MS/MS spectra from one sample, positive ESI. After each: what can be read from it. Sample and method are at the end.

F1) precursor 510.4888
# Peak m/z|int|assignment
81.0679|0.06|
82.9459|0.06|
128.9500|0.05|
191.9038|0.05|
196.0692|0.05|
221.9886|0.08|
224.2382|0.07|
226.2453|0.05|
236.2390|0.54|
237.2406|0.16|
245.2205|0.05|
252.2661|0.06|
252.9950|0.10|
253.2763|0.08|
254.2494|0.05|
262.8735|0.06|
264.2307|0.07|C17H30NO+
264.2689|1.00|C18H34N+
265.2700|0.13|
270.9284|0.06|
276.0424|0.06|
276.8758|0.05|
282.2786|0.10|C18H36NO+
286.9681|0.06|
309.1267|0.06|
343.1300|0.05|
343.7796|0.07|
348.8580|0.05|
366.2360|0.06|
398.8463|0.06|
474.4668|0.07|C32H60NO+
475.4645|0.06|
492.4788|0.84|
493.4774|0.20|
494.4392|0.06|
494.4844|0.13|
Result: [M+H]+ of Cer 18:1;O2/14:0, C32H63NO3 (rule-based lipid annotation). Observed at 9.2 min.

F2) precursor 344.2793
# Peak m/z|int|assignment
83.0847|0.03|C6H11+
85.0277|0.43|C4H5O2+
86.0146|0.03|
90.9778|0.04|
109.0990|0.03|
114.1252|0.02|
121.0636|0.03|C8H9O+
165.0119|0.03|
173.0264|0.03|
173.0954|0.03|C12H13O+
190.1318|0.04|
193.0824|0.05|
228.1584|0.03|C12H22NO3+
237.1055|0.04|
238.8416|0.03|
240.2350|0.04|
241.2428|0.08|
261.0978|0.03|
276.9066|0.03|
278.1377|0.03|
285.1773|0.04|
285.2018|0.07|
297.1296|0.03|
300.9311|0.04|
308.2065|0.03|
308.2557|0.03|
319.1806|0.03|
319.9269|0.03|
322.0036|0.03|
322.0427|0.02|
325.2564|0.03|
325.2749|0.03|
331.2153|0.02|
333.2173|0.04|
339.7799|0.03|
344.2786|1.00|precursor
Result: Composition C19H38NO4+; not identified further. Class: Fatty Acyls. Observed at 5.0 min.

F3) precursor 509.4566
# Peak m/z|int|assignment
81.0693|0.07|C6H9+
83.0864|0.22|
86.0938|0.08|
95.0850|0.20|C7H11+
97.1091|0.23|
104.1001|0.08|
105.1068|0.11|
109.1019|0.08|C8H13+
121.0986|0.13|
123.0871|0.10|
124.9947|0.12|
125.1331|0.08|C9H17+
135.1160|0.18|C10H15+
139.1088|0.11|
142.0253|0.32|
144.0529|0.09|
171.1770|0.12|
177.1646|0.09|
184.0770|0.10|
199.1698|0.08|C12H23O2+
219.2098|0.41|C16H27+
237.2213|1.00|C16H29O+
238.2291|0.30|
255.1623|0.08|
255.2014|0.12|
255.2322|0.77|C16H31O2+
256.2318|0.15|
355.0488|0.11|
369.2624|0.09|
369.3562|0.16|
449.2899|0.08|
471.0697|0.08|
473.4403|0.17|
474.4457|0.14|
491.4370|0.19|
507.2331|0.08|
Result: Composition C32H61O4+; not identified further. Observed at 7.0 min.

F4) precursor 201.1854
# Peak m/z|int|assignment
81.0683|0.07|
82.0726|0.02|
83.0495|0.06|C5H7O+
83.0838|0.13|
84.0906|0.01|
85.1009|0.06|C6H13+
86.1040|0.03|
89.0601|0.31|
95.0869|0.03|
96.0899|0.01|
97.0639|0.04|C6H9O+
97.1006|0.05|C7H13+
97.9898|0.02|
101.0595|0.03|C5H9O2+
103.0752|0.27|C5H11O2+
107.0812|0.02|
109.1003|0.05|C8H13+
111.0803|0.04|
113.1269|0.01|
115.0648|0.02|
115.9744|0.02|
116.0006|0.01|
117.0672|0.02|
117.0886|0.06|
121.0569|0.02|
121.1005|0.04|C9H13+
123.1243|0.02|
125.0968|0.03|
131.1069|0.03|C7H15O2+
135.1035|0.04|
145.1227|0.02|C8H17O2+
163.1464|0.06|
165.1657|0.01|
179.1082|0.02|
183.1738|0.03|C12H23O+
201.1851|1.00|precursor
Result: Composition C12H25O2+; not identified further. Class: Fatty Acyls. Observed at 6.1 min.

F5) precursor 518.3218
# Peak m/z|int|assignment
86.0959|0.07|C5H12N+
104.1061|0.23|C5H14NO+
105.1038|0.04|
146.9828|0.10|
184.0730|0.30|
185.0798|0.03|C9H13O4+
193.0939|0.03|
242.2887|0.03|
257.1430|0.04|
268.0731|0.02|
275.1532|0.05|
305.1452|0.03|
311.0083|0.02|
313.2743|0.10|
315.2823|0.04|
334.0832|0.02|
367.6516|0.03|
381.9955|0.02|
392.7622|0.02|
407.2332|0.02|
415.2372|0.03|
457.3065|0.03|
459.2467|0.26|C21H41NaO7P+
460.2558|0.14|
461.2676|0.06|
466.9687|0.02|
473.0697|0.02|
475.0449|0.02|
484.0179|0.03|
496.2145|0.02|
507.2249|0.03|
515.3092|0.15|
515.8167|0.08|
516.1079|0.02|
516.3282|0.05|
518.3218|1.00|precursor
Result: Composition C24H50NNaO7P+; not identified further. Class: Glycerophospholipids. Observed at 6.1 min.

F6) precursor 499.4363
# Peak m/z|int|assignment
81.0679|0.06|
84.0779|0.07|
93.0710|0.10|
97.0611|0.06|
97.1001|0.17|C7H13+
109.1017|0.11|C8H13+
111.1173|0.20|C8H15+
123.1184|0.12|
125.1310|0.13|
133.1000|0.12|C10H13+
139.1460|0.13|
141.0978|0.07|
149.1345|0.16|
151.1473|0.07|C11H19+
153.1642|0.06|C11H21+
155.1030|0.12|
167.1433|0.10|C11H19O+
169.1203|0.07|
175.1486|0.08|C13H19+
181.1675|0.12|
183.1450|0.08|
193.1555|0.15|
197.1543|0.08|
203.1800|0.08|C15H23+
211.1664|0.08|
226.8786|0.07|
231.2721|0.07|
245.2280|0.25|
263.2370|0.62|C18H31O+
264.2480|0.12|
281.2474|0.73|C18H33O2+
282.2515|0.21|
299.2574|1.00|C18H35O3+
300.2631|0.16|
496.3044|0.17|
497.2919|0.07|
Result: Composition C30H59O5+; not identified further. Observed at 8.2 min.

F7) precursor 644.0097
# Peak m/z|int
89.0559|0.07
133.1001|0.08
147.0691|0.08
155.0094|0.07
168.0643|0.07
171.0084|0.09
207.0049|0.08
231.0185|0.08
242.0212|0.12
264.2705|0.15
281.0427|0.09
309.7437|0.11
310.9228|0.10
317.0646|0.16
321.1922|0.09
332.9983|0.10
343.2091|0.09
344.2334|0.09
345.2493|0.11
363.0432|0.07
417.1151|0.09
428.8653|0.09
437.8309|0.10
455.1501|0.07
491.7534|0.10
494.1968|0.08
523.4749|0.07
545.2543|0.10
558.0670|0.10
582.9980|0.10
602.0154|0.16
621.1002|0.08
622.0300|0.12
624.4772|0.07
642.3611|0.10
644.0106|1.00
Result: Not annotated. Observed at 6.4 min.

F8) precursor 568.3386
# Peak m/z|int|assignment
86.0944|0.05|
104.1068|0.28|C5H14NO+
121.0562|0.03|
125.0018|0.11|
140.0721|0.03|
142.9394|0.15|
163.0024|0.08|
184.0732|0.39|C5H15NO4P+
185.0770|0.08|
226.0681|0.03|
240.0911|0.03|
257.1302|0.04|C13H22O3P+
266.1608|0.06|
268.8708|0.03|
295.2318|0.04|
326.8552|0.04|
331.2266|0.04|C21H31O3+
335.1894|0.04|
344.3003|0.05|
389.0535|0.04|
416.8524|0.06|
425.2223|0.04|
477.3228|0.03|
489.9486|0.07|
492.7737|0.05|
507.2534|0.07|
516.4925|0.04|
520.4557|0.03|
525.1930|0.04|
527.2739|0.10|
527.4020|0.05|
528.2884|0.04|
536.0007|0.05|
552.3354|0.03|
566.3286|0.10|
568.3453|1.00|precursor
Result: [M+H]+ of LPC 22:6, C30H50NO7P (rule-based lipid annotation). Observed at 5.8 min.

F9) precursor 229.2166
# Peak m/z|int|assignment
75.0440|0.01|C3H7O2+
81.0700|0.03|C6H9+
83.0479|0.02|
83.0849|0.02|C6H11+
85.1002|0.12|C6H13+
86.1037|0.01|
87.0430|0.01|C4H7O2+
89.0596|0.16|
93.0697|0.01|C7H9+
95.0855|0.04|C7H11+
97.0637|0.02|C6H9O+
97.1003|0.03|C7H13+
101.0585|0.03|
103.0745|0.15|C5H11O2+
107.0849|0.01|C8H11+
109.1031|0.02|
111.0805|0.01|C7H11O+
111.1147|0.02|
117.0910|0.06|C6H13O2+
121.0855|0.02|
121.0999|0.01|
123.1170|0.01|C9H15+
125.0947|0.02|
131.1064|0.03|C7H15O2+
135.1028|0.01|
135.1176|0.01|
137.1300|0.01|
139.1105|0.02|
145.1227|0.02|C8H17O2+
149.1304|0.02|
159.1381|0.02|C9H19O2+
167.1434|0.01|C11H19O+
173.1548|0.01|
187.1714|0.01|
191.1723|0.02|
229.2167|1.00|precursor
Result: Likely formula C14H28O2 ([M+H]+, ion C14H29O2+). Class: Fatty Acyls. Observed at 6.8 min.
Chance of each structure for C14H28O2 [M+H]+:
  Ethyl dodecanoate, CCCCCCCCCCCC(=O)OCC (0.08)
  Myristic acid, CCCCCCCCCCCCCC(=O)O (0.07)
  other (0.85)

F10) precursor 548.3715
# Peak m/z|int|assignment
104.1081|0.29|
124.9974|0.07|
140.0638|0.06|
168.9337|0.08|
181.9243|0.05|
184.0740|0.46|
193.1190|0.06|
205.1005|0.10|C16H13+
229.0358|0.06|
232.9254|0.05|
247.2399|0.05|
261.0222|0.05|
274.2257|0.05|
274.9112|0.06|
282.2806|0.05|
307.1374|0.06|
341.0468|0.05|
345.1957|0.05|
347.1880|0.05|
371.1702|0.05|
394.2347|0.08|C18H37NO6P+
427.2725|0.05|
432.5220|0.06|
461.2757|0.05|
473.2013|0.06|
489.4526|0.07|
494.0055|0.07|
503.9678|0.05|
505.0636|0.08|
507.1134|0.05|
511.0585|0.05|
530.3837|0.08|
545.3529|0.11|
546.2112|0.06|
546.3738|0.09|
548.3717|1.00|precursor
Result: Lipid: LPC 20:2 (C28H54NO7P, [M+H]+). Double-bond position and branching are not determined. Observed at 6.6 min.

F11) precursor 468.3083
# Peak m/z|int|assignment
104.1070|0.23|C5H14NO+
105.1087|0.03|
115.0750|0.04|C6H11O2+
119.0490|0.03|C8H7O+
125.0055|0.04|
132.0824|0.03|
134.0063|0.02|
151.1485|0.03|C11H19+
166.0628|0.04|C5H13NO3P+
184.0738|0.42|C5H15NO4P+
186.0751|0.03|C8H12NO4+
203.0210|0.03|
217.0317|0.03|
229.0444|0.03|
258.1209|0.03|
271.1191|0.03|
276.0516|0.03|
281.0169|0.03|
285.2394|0.06|
327.0493|0.03|
330.9401|0.03|
346.6904|0.03|
373.0752|0.03|
379.0090|0.03|
395.3221|0.04|
407.0049|0.02|
408.0271|0.03|
412.3301|0.03|
425.1464|0.03|
436.1323|0.03|
439.0261|0.03|
450.2925|0.04|
451.2991|0.05|
452.2902|0.03|
457.1925|0.03|
468.3087|1.00|precursor
Result: LPC 14:0, C22H46NO7P, [M+H]+; lysophosphatidylcholine by its class-specific fragments. Observed at 5.4 min.

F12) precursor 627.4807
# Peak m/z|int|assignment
322.7266|0.05|
323.2537|0.12|C18H36NaO3+
325.2358|1.00|C19H33O4+
326.1922|0.03|
326.2410|0.25|
623.0453|0.04|
624.0398|0.18|
625.0278|0.07|
Result: Composition C34H68NaO8+; not identified further. Observed at 6.4 min.

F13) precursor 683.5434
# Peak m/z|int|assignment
350.2581|0.12|
350.7638|0.04|
353.2669|1.00|C21H37O4+
354.2711|0.25|
355.2762|0.04|
515.4005|0.06|
515.9026|0.05|
516.3936|0.06|
Result: Composition C38H76NaO8+; not identified further. Observed at 6.9 min.

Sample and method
Source: Homo sapiens
Mass spectrometer: impact
This injection: material: feces; time: day 18; method: C18 reverse phase, ESI positive, Maxis Impact HD; extract: ethanol-water (9:1); clinical group: healthy
Dataset: Malawi Legume Study
MassIVE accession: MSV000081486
